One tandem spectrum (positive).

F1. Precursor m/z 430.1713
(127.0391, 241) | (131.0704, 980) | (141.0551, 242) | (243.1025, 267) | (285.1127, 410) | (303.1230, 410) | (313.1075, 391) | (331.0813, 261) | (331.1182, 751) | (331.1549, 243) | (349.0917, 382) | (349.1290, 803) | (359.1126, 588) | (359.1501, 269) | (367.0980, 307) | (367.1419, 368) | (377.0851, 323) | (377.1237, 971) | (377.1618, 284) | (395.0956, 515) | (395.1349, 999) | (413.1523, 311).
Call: Assigned ions: 395.1349 C19H23O9+, 377.1237 C19H21O8+, 359.1126 C19H19O7+, 349.1290 C18H21O7+, 331.1182 C18H19O6+, 131.0704 C6H11O3+. Ion C19H28NO10+, likely [M+NH4]+ of C19H24O10; structure open. Estimated probability 0.99. Elutes at 3.3 min.

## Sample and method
Source given for the study: environmental samples
Mass spectrometer: Q Exactive
Study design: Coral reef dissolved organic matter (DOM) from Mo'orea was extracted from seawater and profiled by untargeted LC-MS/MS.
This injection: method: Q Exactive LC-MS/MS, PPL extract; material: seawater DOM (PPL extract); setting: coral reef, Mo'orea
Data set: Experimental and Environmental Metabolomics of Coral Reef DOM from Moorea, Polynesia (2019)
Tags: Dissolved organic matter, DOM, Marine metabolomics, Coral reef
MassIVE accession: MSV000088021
